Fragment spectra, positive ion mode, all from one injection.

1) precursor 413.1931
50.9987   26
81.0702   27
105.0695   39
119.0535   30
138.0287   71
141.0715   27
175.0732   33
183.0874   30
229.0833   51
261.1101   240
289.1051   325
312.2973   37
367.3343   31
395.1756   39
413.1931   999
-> C22H30NaO6+; most likely C22H30O6 as [M+Na]+. No structure assigned. RT = 4.2 min.
Fragment ions: 81.0702: C6H9+; 105.0695: C8H9+; 175.0732: C9H12NaO2+; 229.0833: C12H14NaO3+ (loss of C10H16O3); 261.1101: C13H18NaO4+ (loss of C9H12O2); 289.1051: C14H18NaO5+ (loss of C8H12O); 413.1931: precursor
Chance of each structure for C22H30O6 [M+Na]+: Neoquassin, COC1=CC(C)C2CC3OC(O)CC4C(C)=C(OC)C(=O)C(C2(C)C1=O)C34C (23%); not listed (77%)

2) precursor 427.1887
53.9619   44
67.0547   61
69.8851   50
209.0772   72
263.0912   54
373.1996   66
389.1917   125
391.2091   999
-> Not annotated. RT = 4.3 min

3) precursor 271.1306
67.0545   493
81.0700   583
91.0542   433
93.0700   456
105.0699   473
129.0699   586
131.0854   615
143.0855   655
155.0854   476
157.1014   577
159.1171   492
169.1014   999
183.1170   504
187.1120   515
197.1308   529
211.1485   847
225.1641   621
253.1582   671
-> C15H20NaO3+; most likely C15H20O3 as [M+Na]+. No structure assigned. RT = 4.9 min.
Fragment ions: 67.0545: C5H7+; 81.0700: C6H9+ (loss of C9H11NaO3); 91.0542: C7H7+ (loss of C8H13NaO3); 93.0700: C7H9+ (loss of C8H11NaO3); 105.0699: C8H9+ (loss of C7H11NaO3); 129.0699: C10H9+ (loss of C5H11NaO3); 131.0854: C10H11+ (loss of C5H9NaO3); 143.0855: C11H11+ (loss of C4H9NaO3); 155.0854: C12H11+ (loss of C3H9NaO3); 157.1014: C12H13+ (loss of C3H7NaO3); 159.1171: C12H15+ (loss of C3H5NaO3); 169.1014: C13H13+ (loss of C2H7NaO3); 183.1170: C14H15+ (loss of CH5NaO3); 187.1120: C13H15O+ (loss of C2H5NaO2)

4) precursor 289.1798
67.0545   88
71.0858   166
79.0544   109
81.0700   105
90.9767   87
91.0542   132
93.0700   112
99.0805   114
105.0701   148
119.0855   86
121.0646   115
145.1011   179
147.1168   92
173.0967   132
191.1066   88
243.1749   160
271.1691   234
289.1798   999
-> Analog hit: Prostaglandin A1 | CCCCCC(O)C=CC1C=CC(=O)C1CCCCCCC(=O)O | [M+H-H2O]+ | delta -30.0470 | -C2H6. That gives C18H25O3+. The scaffold is a hypothesis. RT = 5.2 min.
Fragment ions: 67.0545: C5H7+; 79.0544: C6H7+; 81.0700: C6H9+; 91.0542: C7H7+ (loss of C11H18O3); 93.0700: C7H9+ (loss of C11H16O3); 105.0701: C8H9+ (loss of C10H16O3); 119.0855: C9H11+ (loss of C9H14O3); 121.0646: C8H9O+ (loss of C10H16O2); 145.1011: C11H13+ (loss of C7H12O3); 147.1168: C11H15+ (loss of C7H10O3); 173.0967: C12H13O+ (loss of C6H12O2); 243.1749: C17H23O+ (loss of CH2O2); 271.1691: C18H23O2+ (loss of H2O); 289.1798: precursor

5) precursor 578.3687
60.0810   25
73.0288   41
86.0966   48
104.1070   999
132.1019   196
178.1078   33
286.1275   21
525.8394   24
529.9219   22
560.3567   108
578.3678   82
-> Best ion formula, uncertain: C32H52NO8+. RT = 5.2 min.
Fragment ions: 73.0288: C3H5O2+; 86.0966: C5H12N+; 104.1070: C5H14NO+; 132.1019: C6H14NO2+; 560.3567: C32H50NO7+ (loss of H2O); 578.3678: precursor

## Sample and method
Source given for the study: environmental samples
Instrument: Q Exactive
Preparation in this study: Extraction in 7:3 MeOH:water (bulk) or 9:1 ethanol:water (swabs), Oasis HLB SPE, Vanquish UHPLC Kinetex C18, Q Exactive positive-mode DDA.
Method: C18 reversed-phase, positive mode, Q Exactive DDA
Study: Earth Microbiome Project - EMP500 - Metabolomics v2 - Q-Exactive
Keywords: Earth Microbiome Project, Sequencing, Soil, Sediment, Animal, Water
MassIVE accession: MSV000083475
